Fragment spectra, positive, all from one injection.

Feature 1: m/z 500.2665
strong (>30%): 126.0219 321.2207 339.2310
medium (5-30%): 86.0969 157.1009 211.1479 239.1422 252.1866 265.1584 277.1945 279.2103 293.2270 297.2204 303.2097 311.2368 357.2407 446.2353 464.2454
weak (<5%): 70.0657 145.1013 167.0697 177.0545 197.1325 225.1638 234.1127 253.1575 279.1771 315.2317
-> Ion C25H42NO7S+, likely [M+H]+ of C25H41NO7S; structure open. Eluted at 8.5 min.
Structure candidates for C25H41NO7S [M+H]+, most likely first: 19% CC(CC(=O)NCCS(=O)(=O)O)C1CCC2C3C(=O)CC4CC(O)CCC4(C)C3CC(O)C12C (in silico); 81% something else
Peak formulas, by exact mass: 464.2454 C25H38NO5S+; 446.2353 C25H36NO4S+; 339.2310 C23H31O2+; 321.2207 C23H29O+; 311.2368 C22H31O+; 303.2097 C23H27+; 297.2204 C21H29O+; 293.2270 C22H29+; 279.1771 C17H27OS+; 265.1584 C19H21O+; 239.1422 C17H19O+; 225.1638 C17H21+; 211.1479 C16H19+; 197.1325 C15H17+; 177.0545 C10H9O3+; 157.1009 C12H13+; 126.0219 C2H8NO3S+; 86.0969 C5H12N+

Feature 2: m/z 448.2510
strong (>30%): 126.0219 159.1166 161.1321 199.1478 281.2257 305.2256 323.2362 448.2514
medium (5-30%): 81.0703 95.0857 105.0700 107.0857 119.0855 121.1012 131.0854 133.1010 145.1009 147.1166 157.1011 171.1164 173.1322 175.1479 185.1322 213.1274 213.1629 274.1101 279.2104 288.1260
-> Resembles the [M+H-2H2O]+ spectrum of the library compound (CC(CC(=O)NCCS(=O)(=O)O)C1CCC2C3C(O)CC4CC(O)CCC4(C)C3CCC12C, m/z 450.2673); the precursor differs by -H2. 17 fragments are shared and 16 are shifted. That gives C25H38NO4S+. The scaffold is a hypothesis. Eluted at 8.5 min.
Peak formulas, by exact mass: 448.2514 C25H38NO4S+ (precursor); 323.2362 C23H31O+; 305.2256 C23H29+; 288.1260 C13H22NO4S+; 281.2257 C21H29+; 279.2104 C21H27+; 274.1101 C12H20NO4S+; 213.1629 C16H21+; 213.1274 C15H17O+; 199.1478 C15H19+; 185.1322 C14H17+; 175.1479 C13H19+; 173.1322 C13H17+; 171.1164 C13H15+; 161.1321 C12H17+; 159.1166 C12H15+; 157.1011 C12H13+; 147.1166 C11H15+; 145.1009 C11H13+; 133.1010 C10H13+; 131.0854 C10H11+; 126.0219 C2H8NO3S+; 121.1012 C9H13+; 119.0855 C9H11+; 107.0857 C8H11+; 105.0700 C8H9+

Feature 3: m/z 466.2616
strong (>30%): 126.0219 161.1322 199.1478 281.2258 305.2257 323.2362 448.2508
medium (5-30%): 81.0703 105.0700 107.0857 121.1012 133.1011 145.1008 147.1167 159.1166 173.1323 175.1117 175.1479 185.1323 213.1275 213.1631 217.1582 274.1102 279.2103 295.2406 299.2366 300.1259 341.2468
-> The ion is C25H40NO5S+. Class: Steroids and steroid derivatives. Eluted at 8.5 min.
Peak formulas, by exact mass: 448.2508 C25H38NO4S+; 341.2468 C23H33O2+; 323.2362 C23H31O+; 305.2257 C23H29+; 300.1259 C14H22NO4S+; 299.2366 C21H31O+; 281.2258 C21H29+; 279.2103 C21H27+; 274.1102 C12H20NO4S+; 217.1582 C15H21O+; 213.1631 C16H21+; 213.1275 C15H17O+; 199.1478 C15H19+; 185.1323 C14H17+; 175.1479 C13H19+; 175.1117 C12H15O+; 173.1323 C13H17+; 161.1322 C12H17+; 159.1166 C12H15+; 147.1167 C11H15+; 145.1008 C11H13+; 133.1011 C10H13+; 126.0219 C2H8NO3S+; 121.1012 C9H13+; 107.0857 C8H11+; 105.0700 C8H9+; 81.0703 C6H9+

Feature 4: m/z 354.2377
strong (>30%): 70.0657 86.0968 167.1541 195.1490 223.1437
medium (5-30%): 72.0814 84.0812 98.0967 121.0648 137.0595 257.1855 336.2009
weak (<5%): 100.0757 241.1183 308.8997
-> Ion C18H32N3O4+, likely [M+H]+ of C18H31N3O4; structure open. Class: Carboxylic acids and derivatives. Eluted at 8.5 min.
Peak formulas, by exact mass: 257.1855 C13H25N2O3+; 223.1437 C12H19N2O2+; 195.1490 C11H19N2O+; 167.1541 C10H19N2+; 137.0595 C8H9O2+; 121.0648 C8H9O+; 98.0967 C6H12N+; 86.0968 C5H12N+; 84.0812 C5H10N+; 72.0814 C4H10N+; 70.0657 C4H8N+

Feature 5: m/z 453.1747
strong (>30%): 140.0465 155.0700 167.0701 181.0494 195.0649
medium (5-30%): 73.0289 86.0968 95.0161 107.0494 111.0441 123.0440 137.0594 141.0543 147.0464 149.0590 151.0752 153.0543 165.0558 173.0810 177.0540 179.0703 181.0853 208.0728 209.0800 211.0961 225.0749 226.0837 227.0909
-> The ion is C22H29O10+. Eluted at 8.5 min.
Peak formulas, by exact mass: 227.0909 C11H15O5+; 225.0749 C11H13O5+; 211.0961 C11H15O4+; 209.0800 C11H13O4+; 208.0728 C11H12O4+•; 195.0649 C10H11O4+; 181.0853 C10H13O3+; 181.0494 C9H9O4+; 179.0703 C10H11O3+; 177.0540 C10H9O3+; 173.0810 C8H13O4+; 167.0701 C9H11O3+; 155.0700 C8H11O3+; 153.0543 C8H9O3+; 151.0752 C9H11O2+; 149.0590 C9H9O2+; 141.0543 C7H9O3+; 140.0465 C7H8O3+•; 137.0594 C8H9O2+; 123.0440 C7H7O2+; 111.0441 C6H7O2+; 107.0494 C7H7O+; 73.0289 C3H5O2+

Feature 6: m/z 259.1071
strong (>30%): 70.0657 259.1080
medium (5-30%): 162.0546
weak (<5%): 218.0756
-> Ion C14H15N2O3+, likely [M+H]+ of C14H14N2O3; structure open. Eluted at 8.5 min.
Structure candidates for C14H14N2O3 [M+H]+, most likely first: 47% N-(2-oxochromen-6-yl)pyrrolidine-2-carboxamide, O=C(Nc1ccc2oc(=O)ccc2c1)C1CCCN1; 53% something else
Peak formulas, by exact mass: 259.1080 C14H15N2O3+ (precursor); 162.0546 C9H8NO2+; 70.0657 C4H8N+

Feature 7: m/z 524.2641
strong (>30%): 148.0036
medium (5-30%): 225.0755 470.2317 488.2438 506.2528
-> Ion C25H43NNaO7S+, likely [M+Na]+ of C25H43NO7S; structure open. Class: Steroids and steroid derivatives. Eluted at 8.5 min.
Structure candidates for C25H43NO7S [M+Na]+, most likely first: 10% CC(CC(=O)NCCS(=O)(=O)O)C1CCC2C3C(O)C(O)C4CC(O)CCC4(C)C3CCC12C (in silico); 3% CC12CCC(O)CC1CC(O)C1C2CC(O)C2(C)C(CCCC(=O)NCCS(=O)(=O)O)CCC12; 87% something else
Peak formulas, by exact mass: 225.0755 C11H13O5+

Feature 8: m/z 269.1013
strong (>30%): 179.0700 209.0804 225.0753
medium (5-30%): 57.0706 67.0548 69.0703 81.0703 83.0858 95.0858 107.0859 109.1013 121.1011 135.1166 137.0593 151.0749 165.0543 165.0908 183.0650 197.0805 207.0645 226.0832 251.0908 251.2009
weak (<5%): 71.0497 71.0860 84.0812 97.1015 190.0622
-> Ion C13H17O6+, likely [M+H]+ of C13H16O6; structure open. Eluted at 8.5 min.
Peak formulas, by exact mass: 251.0908 C13H15O5+; 225.0753 C11H13O5+; 209.0804 C11H13O4+; 207.0645 C11H11O4+; 197.0805 C10H13O4+; 183.0650 C9H11O4+; 179.0700 C10H11O3+; 165.0908 C10H13O2+; 165.0543 C9H9O3+; 151.0749 C9H11O2+; 137.0593 C8H9O2+; 135.1166 C10H15+; 121.1011 C9H13+; 109.1013 C8H13+; 107.0859 C8H11+; 97.1015 C7H13+; 95.0858 C7H11+; 83.0858 C6H11+; 81.0703 C6H9+; 71.0860 C5H11+; 71.0497 C4H7O+; 69.0703 C5H9+; 67.0548 C5H7+; 57.0706 C4H9+

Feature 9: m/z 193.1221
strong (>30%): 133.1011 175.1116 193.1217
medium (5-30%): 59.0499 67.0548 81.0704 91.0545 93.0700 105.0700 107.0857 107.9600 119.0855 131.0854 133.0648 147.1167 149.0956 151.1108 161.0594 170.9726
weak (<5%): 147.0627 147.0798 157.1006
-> The ion is C12H17O2+. Eluted at 8.5 min.
Peak formulas, by exact mass: 193.1217 C12H17O2+ (precursor); 175.1116 C12H15O+; 151.1108 C10H15O+; 149.0956 C10H13O+; 147.1167 C11H15+; 147.0798 C10H11O+; 133.1011 C10H13+; 133.0648 C9H9O+; 131.0854 C10H11+; 119.0855 C9H11+; 107.0857 C8H11+; 105.0700 C8H9+; 93.0700 C7H9+; 91.0545 C7H7+; 81.0704 C6H9+; 67.0548 C5H7+; 59.0499 C3H7O+

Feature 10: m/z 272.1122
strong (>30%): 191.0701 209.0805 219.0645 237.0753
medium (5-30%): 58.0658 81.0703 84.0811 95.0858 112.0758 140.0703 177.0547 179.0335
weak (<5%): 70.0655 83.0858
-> Ion C12H18NO6+, likely [M+NH4]+ of C12H14O6; structure open. Eluted at 8.5 min.
Peak formulas, by exact mass: 237.0753 C12H13O5+; 219.0645 C12H11O4+; 209.0805 C11H13O4+; 191.0701 C11H11O3+; 179.0335 C9H7O4+; 177.0547 C10H9O3+; 95.0858 C7H11+; 81.0703 C6H9+

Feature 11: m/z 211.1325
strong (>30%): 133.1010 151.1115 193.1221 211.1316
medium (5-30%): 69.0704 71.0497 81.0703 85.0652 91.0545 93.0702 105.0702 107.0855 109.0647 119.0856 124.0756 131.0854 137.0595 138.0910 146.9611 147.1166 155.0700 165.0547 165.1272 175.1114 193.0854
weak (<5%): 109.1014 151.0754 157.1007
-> [M+H]+, C12H18O3, CCC=CCC1C(=O)CCC1CC(=O)O, Jasmonic acid [level 2]. Eluted at 8.6 min.
Peak formulas, by exact mass: 211.1316 C12H19O3+ (precursor); 193.1221 C12H17O2+; 175.1114 C12H15O+; 165.1272 C11H17O+; 157.1007 C12H13+; 155.0700 C8H11O3+; 151.1115 C10H15O+; 151.0754 C9H11O2+; 147.1166 C11H15+; 137.0595 C8H9O2+; 133.1010 C10H13+; 131.0854 C10H11+; 119.0856 C9H11+; 109.1014 C8H13+; 109.0647 C7H9O+; 107.0855 C8H11+; 105.0702 C8H9+; 93.0702 C7H9+; 91.0545 C7H7+; 85.0652 C5H9O+; 81.0703 C6H9+; 71.0497 C4H7O+; 69.0704 C5H9+

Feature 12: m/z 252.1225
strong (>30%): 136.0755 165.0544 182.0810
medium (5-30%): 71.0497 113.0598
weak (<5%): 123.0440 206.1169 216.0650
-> C13H17NO4, seen as [M+H]+. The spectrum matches Tyr-C4:0, CCCC(=O)NC(Cc1ccc(O)cc1)C(=O)O (MSI level 2). Eluted at 8.6 min.
Peak formulas, by exact mass: 206.1169 C12H16NO2+; 182.0810 C9H12NO3+; 165.0544 C9H9O3+; 136.0755 C8H10NO+ tyrosine immonium; 123.0440 C7H7O2+; 71.0497 C4H7O+

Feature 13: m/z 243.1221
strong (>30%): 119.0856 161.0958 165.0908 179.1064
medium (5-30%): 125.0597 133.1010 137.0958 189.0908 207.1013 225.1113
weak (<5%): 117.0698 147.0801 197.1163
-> Ion C12H19O5+, likely [M+H]+ of C12H18O5; structure open. Eluted at 8.6 min.
Peak formulas, by exact mass: 225.1113 C12H17O4+; 207.1013 C12H15O3+; 197.1163 C11H17O3+; 189.0908 C12H13O2+; 179.1064 C11H15O2+; 165.0908 C10H13O2+; 161.0958 C11H13O+; 137.0958 C9H13O+; 133.1010 C10H13+; 125.0597 C7H9O2+; 119.0856 C9H11+

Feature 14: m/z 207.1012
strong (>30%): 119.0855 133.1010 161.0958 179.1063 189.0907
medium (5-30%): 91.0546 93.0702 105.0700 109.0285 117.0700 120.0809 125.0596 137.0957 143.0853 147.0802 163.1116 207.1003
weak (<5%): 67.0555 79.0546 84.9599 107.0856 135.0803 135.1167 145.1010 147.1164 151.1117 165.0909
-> The ion is C12H15O3+. May be an in-source fragment of scan 13. Eluted at 8.6 min.
Peak formulas, by exact mass: 207.1003 C12H15O3+ (precursor); 189.0907 C12H13O2+; 179.1063 C11H15O2+; 163.1116 C11H15O+; 161.0958 C11H13O+; 147.0802 C10H11O+; 143.0853 C11H11+; 137.0957 C9H13O+; 133.1010 C10H13+; 125.0596 C7H9O2+; 119.0855 C9H11+; 117.0700 C9H9+; 109.0285 C6H5O2+; 107.0856 C8H11+; 105.0700 C8H9+; 93.0702 C7H9+; 91.0546 C7H7+

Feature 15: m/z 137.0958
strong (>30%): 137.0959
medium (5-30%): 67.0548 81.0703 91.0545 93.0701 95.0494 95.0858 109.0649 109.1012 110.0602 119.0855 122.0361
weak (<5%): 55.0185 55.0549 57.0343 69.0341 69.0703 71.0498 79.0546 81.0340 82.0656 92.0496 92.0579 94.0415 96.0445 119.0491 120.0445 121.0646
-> The ion is C9H13O+. Eluted at 8.6 min.
Peak formulas, by exact mass: 137.0959 C9H13O+ (precursor); 119.0855 C9H11+; 109.1012 C8H13+; 109.0649 C7H9O+; 95.0858 C7H11+; 95.0494 C6H7O+; 93.0701 C7H9+; 91.0545 C7H7+; 81.0703 C6H9+; 81.0340 C5H5O+; 79.0546 C6H7+; 67.0548 C5H7+; 55.0549 C4H7+; 55.0185 C3H3O+

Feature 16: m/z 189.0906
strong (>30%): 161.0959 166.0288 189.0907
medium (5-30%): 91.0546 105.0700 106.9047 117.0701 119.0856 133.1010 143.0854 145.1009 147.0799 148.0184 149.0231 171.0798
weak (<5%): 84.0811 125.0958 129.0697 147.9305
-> The ion is C12H13O2+. Eluted at 8.6 min.
Structure candidates for C12H14O3 [M+H-H2O]+, most likely first: 7% 7-(5-oxocyclopenten-1-yl)hept-5-ynoic acid, O=C(O)CCCC#CCC1=CCCC1=O; 3% 9-butylidene-8,10-dioxatricyclo[4.3.1.01,6]dec-4-en-7-one, CCCC=C1OC(=O)C23C=CCCC12O3; 90% something else
Peak formulas, by exact mass: 189.0907 C12H13O2+ (precursor); 171.0798 C12H11O+; 161.0959 C11H13O+; 147.0799 C10H11O+; 145.1009 C11H13+; 143.0854 C11H11+; 133.1010 C10H13+; 119.0856 C9H11+; 117.0701 C9H9+; 105.0700 C8H9+; 91.0546 C7H7+

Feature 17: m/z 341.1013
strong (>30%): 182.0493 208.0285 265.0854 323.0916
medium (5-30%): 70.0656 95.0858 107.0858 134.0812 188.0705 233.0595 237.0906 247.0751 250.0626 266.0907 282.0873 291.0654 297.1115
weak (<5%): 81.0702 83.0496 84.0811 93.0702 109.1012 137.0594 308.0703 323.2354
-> Ion C19H17O6+, likely [M+H]+ of C19H16O6; structure open. Eluted at 8.6 min.
Peak formulas, by exact mass: 323.0916 C19H15O5+; 297.1115 C18H17O4+; 291.0654 C18H11O4+; 265.0854 C17H13O3+; 247.0751 C17H11O2+; 237.0906 C16H13O2+; 233.0595 C16H9O2+; 137.0594 C8H9O2+; 107.0858 C8H11+; 95.0858 C7H11+; 93.0702 C7H9+; 83.0496 C5H7O+; 81.0702 C6H9+

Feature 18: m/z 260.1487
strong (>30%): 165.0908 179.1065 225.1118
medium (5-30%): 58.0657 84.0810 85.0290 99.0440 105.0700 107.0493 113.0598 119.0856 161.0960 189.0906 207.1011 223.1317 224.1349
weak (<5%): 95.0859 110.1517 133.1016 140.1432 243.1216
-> The ion is C12H22NO5+. Eluted at 8.6 min.
Peak formulas, by exact mass: 225.1118 C12H17O4+; 207.1011 C12H15O3+; 189.0906 C12H13O2+; 179.1065 C11H15O2+; 165.0908 C10H13O2+; 161.0960 C11H13O+; 133.1016 C10H13+; 119.0856 C9H11+; 113.0598 C6H9O2+; 107.0493 C7H7O+; 105.0700 C8H9+; 99.0440 C5H7O2+; 85.0290 C4H5O2+

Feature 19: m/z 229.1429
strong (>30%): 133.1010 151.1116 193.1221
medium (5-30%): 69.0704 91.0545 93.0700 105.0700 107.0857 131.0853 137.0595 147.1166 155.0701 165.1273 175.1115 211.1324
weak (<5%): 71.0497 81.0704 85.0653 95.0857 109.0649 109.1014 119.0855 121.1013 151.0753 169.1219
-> Ion C12H21O4+, likely [M+H]+ of C12H20O4; structure open. Eluted at 8.6 min.
Structure candidates for C12H20O4 [M+H]+, most likely first: 9% 11-hydroxy-9,10-dihydrojasmonic acid, CC(O)CCCC1C(=O)CCC1CC(=O)O; 6% 12-hydroxy-9,10-dihydrojasmonic acid, O=C(O)CC1CCC(=O)C1CCCCCO; 3% CCC(O)CCC1C(=O)CCC1CC(=O)O (in silico); 82% something else
Peak formulas, by exact mass: 211.1324 C12H19O3+; 193.1221 C12H17O2+; 175.1115 C12H15O+; 169.1219 C10H17O2+; 165.1273 C11H17O+; 155.0701 C8H11O3+; 151.1116 C10H15O+; 151.0753 C9H11O2+; 147.1166 C11H15+; 133.1010 C10H13+; 131.0853 C10H11+; 119.0855 C9H11+; 109.0649 C7H9O+; 107.0857 C8H11+; 105.0700 C8H9+; 93.0700 C7H9+; 91.0545 C7H7+; 81.0704 C6H9+; 71.0497 C4H7O+; 69.0704 C5H9+

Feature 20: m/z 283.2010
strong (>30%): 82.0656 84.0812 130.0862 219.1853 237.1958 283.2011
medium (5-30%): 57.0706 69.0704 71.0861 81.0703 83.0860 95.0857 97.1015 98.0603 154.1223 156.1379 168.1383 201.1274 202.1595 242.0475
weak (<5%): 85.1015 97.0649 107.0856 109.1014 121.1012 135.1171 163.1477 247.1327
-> The ion is C15H27N2O3+. Class: Carboxylic acids and derivatives. Eluted at 8.7 min.
Peak formulas, by exact mass: 283.2011 C15H27N2O3+ (precursor); 237.1958 C14H25N2O+; 219.1853 C14H23N2+; 202.1595 C14H20N+; 201.1274 C14H17O+; 168.1383 C10H18NO+; 156.1379 C9H18NO+; 154.1223 C9H16NO+; 135.1171 C10H15+; 130.0862 C6H12NO2+; 109.1014 C8H13+; 98.0603 C5H8NO+; 97.1015 C7H13+; 95.0857 C7H11+; 84.0812 C5H10N+; 83.0860 C6H11+; 82.0656 C5H8N+; 81.0703 C6H9+; 71.0861 C5H11+; 69.0704 C5H9+; 57.0706 C4H9+

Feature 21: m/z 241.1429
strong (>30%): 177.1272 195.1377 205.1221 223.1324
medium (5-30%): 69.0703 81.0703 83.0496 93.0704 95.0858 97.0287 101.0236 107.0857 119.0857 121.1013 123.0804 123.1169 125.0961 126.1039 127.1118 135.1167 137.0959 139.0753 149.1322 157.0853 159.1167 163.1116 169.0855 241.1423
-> Ion C13H21O4+, likely [M+H]+ of C13H20O4; structure open. Eluted at 8.7 min.
Peak formulas, by exact mass: 241.1423 C13H21O4+ (precursor); 223.1324 C13H19O3+; 205.1221 C13H17O2+; 195.1377 C12H19O2+; 177.1272 C12H17O+; 169.0855 C9H13O3+; 163.1116 C11H15O+; 159.1167 C12H15+; 157.0853 C8H13O3+; 149.1322 C11H17+; 139.0753 C8H11O2+; 137.0959 C9H13O+; 135.1167 C10H15+; 127.1118 C8H15O+; 125.0961 C8H13O+; 123.1169 C9H15+; 123.0804 C8H11O+; 121.1013 C9H13+; 119.0857 C9H11+; 107.0857 C8H11+; 101.0236 C4H5O3+; 97.0287 C5H5O2+; 95.0858 C7H11+; 93.0704 C7H9+; 83.0496 C5H7O+; 81.0703 C6H9+; 69.0703 C5H9+

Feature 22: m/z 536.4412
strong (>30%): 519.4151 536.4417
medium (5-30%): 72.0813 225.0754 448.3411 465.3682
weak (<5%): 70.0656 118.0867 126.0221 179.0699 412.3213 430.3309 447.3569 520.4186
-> Ion C31H58N3O4+, likely [M+H]+ of C31H57N3O4; structure open. Class: Steroids and steroid derivatives. Eluted at 8.7 min.
Structure candidates for C31H57N3O4 [M+H]+, most likely first: 16% CC(CCC(=O)NCCCNCCCCN)C1CCC2C3C(O)C(O)C4CC(O)CCC4(C)C3CCC12C (in silico); 3% Spermidine-CA, CC(CCC(=O)NCCCNCCCCN)C1CCC2C3C(O)CC4CC(O)CCC4(C)C3CC(O)C12C (in silico); 81% something else
Peak formulas, by exact mass: 536.4417 C31H58N3O4+ (precursor); 519.4151 C31H55N2O4+; 465.3682 C27H49N2O4+; 448.3411 C27H46NO4+; 447.3569 C27H47N2O3+; 179.0699 C10H11O3+; 118.0867 C5H12NO2+; 72.0813 C4H10N+

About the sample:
Organism or sample type: Mus musculus
Treatment: high-fat diet
Project: The effect of Hyperoside in High-fat Fed mus on Metabolism
Keywords: hyperin, intestinal flora, transcriptomics, metabolomics
